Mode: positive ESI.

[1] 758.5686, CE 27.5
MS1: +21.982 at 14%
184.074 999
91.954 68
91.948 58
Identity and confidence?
Ion C42H81NO8P+, likely [M+H]+ of C42H80NO8P; structure open. Likely class: Glycerophospholipids. (p = 0.97). Elutes at 1120 s.
Peaks: m/z 184.074 C5H15NO4P+

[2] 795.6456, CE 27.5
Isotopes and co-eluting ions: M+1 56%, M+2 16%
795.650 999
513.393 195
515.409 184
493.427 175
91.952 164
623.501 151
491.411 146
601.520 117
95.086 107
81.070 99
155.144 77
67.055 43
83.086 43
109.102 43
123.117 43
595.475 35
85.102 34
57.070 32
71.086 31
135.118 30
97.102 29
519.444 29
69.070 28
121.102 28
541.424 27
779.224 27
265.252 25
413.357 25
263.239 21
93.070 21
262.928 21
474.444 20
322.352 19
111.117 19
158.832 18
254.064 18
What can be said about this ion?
Ion C49H88NaO6+, likely [M+Na]+ of C49H88O6; structure open. Likely class: Glycerolipids. (p = 0.91). Elutes at 1133 s.
Peaks: m/z 795.650 C49H88NaO6+ (precursor) | m/z 623.501 C39H68NaO4+ (loss of C10H20O2) | m/z 595.475 C37H64NaO4+ | m/z 263.239 C18H31O+ | m/z 155.144 C10H19O+ | m/z 135.118 C10H15+ | m/z 123.117 C9H15+ | m/z 121.102 C9H13+ | m/z 111.117 C8H15+ | m/z 109.102 C8H13+ | m/z 97.102 C7H13+ | m/z 95.086 C7H11+ | m/z 93.070 C7H9+ | m/z 85.102 C6H13+ | m/z 83.086 C6H11+ | m/z 81.070 C6H9+ | m/z 71.086 C5H11+ | m/z 69.070 C5H9+ | m/z 67.055 C5H7+ | m/z 57.070 C4H9+

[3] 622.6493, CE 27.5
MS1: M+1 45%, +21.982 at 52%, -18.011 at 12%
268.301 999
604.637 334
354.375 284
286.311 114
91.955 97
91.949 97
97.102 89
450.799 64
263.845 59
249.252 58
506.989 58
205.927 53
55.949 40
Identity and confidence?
Ion C41H84NO2+, likely [M+H]+ of C41H83NO2; structure open. Likely class: Fatty Acyls. (p = 0.96). Elutes at 1099 s.
Chance of each structure for C41H83NO2 [M+H]+: CCCCCCCCCCCCCCCCCCCCCCC(=O)NC(C)C(O)CCCCCCCCCCCCCCC (in silico) (19%) | other (81%)
Peaks: m/z 604.637 C41H82NO+ (loss of H2O) | m/z 354.375 C23H48NO+ | m/z 286.311 C18H40NO+ | m/z 268.301 C18H38N+ | m/z 97.102 C7H13+

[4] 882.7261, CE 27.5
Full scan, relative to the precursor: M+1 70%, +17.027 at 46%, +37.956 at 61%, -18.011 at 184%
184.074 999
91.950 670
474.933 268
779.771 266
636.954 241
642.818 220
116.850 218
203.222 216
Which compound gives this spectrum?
ether phosphatidylcholine; PC O-44:3; C52H100NO7P; [M+H]+. Elutes at 1122 s.
Peaks: m/z 184.074 C5H15NO4P+

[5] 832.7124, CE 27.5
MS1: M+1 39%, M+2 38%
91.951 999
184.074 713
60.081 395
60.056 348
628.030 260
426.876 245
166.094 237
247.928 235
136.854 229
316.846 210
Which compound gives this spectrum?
[M+H]+ of PC O-40:0, C48H98NO7P (rule-based lipid annotation). Elutes at 1134 s.
Peaks: m/z 184.074 C5H15NO4P+ | m/z 60.081 C3H10N+

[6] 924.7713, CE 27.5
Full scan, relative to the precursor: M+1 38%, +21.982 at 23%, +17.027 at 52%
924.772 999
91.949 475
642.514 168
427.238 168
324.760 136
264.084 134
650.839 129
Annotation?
Unassigned. Elutes at 1117 s.

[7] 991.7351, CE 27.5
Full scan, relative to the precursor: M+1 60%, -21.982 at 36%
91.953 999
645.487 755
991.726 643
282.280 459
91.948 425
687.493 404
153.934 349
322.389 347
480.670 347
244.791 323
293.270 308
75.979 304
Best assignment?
Unknown. Elutes at 1103 s.

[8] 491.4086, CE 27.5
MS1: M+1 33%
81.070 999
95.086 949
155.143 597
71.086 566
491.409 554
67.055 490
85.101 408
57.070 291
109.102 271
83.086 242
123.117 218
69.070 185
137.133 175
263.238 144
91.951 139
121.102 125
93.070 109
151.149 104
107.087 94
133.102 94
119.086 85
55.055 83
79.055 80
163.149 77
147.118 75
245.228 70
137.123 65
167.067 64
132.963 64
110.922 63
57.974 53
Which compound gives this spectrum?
Ion C31H55O4+, likely [M+H-H2O]+ of C31H56O5; structure open. Likely class: Glycerolipids. (p = 0.91). Elutes at 1130 s.
Peaks: m/z 491.409 C31H55O4+ (precursor) | m/z 263.238 C18H31O+ | m/z 245.228 C18H29+ | m/z 163.149 C12H19+ | m/z 155.143 C10H19O+ | m/z 151.149 C11H19+ | m/z 147.118 C11H15+ | m/z 137.133 C10H17+ | m/z 133.102 C10H13+ | m/z 123.117 C9H15+ | m/z 121.102 C9H13+ | m/z 119.086 C9H11+ | m/z 109.102 C8H13+ | m/z 107.087 C8H11+ | m/z 95.086 C7H11+ | m/z 93.070 C7H9+ | m/z 85.101 C6H13+ | m/z 83.086 C6H11+ | m/z 81.070 C6H9+ | m/z 79.055 C6H7+ | m/z 71.086 C5H11+ | m/z 69.070 C5H9+ | m/z 67.055 C5H7+ | m/z 57.070 C4H9+ | m/z 55.055 C4H7+

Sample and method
Source: Mus musculus
MS platform: Thermo Q Exactive Orbitrap
Medium: high-fat diet
Material: blood plasma
Treatment: vehicle
Sample metadata: diet: HFD; chromatography: Reversed phase; Thermo Acclaim C30 (150 x 2.1mm,3um)
Project: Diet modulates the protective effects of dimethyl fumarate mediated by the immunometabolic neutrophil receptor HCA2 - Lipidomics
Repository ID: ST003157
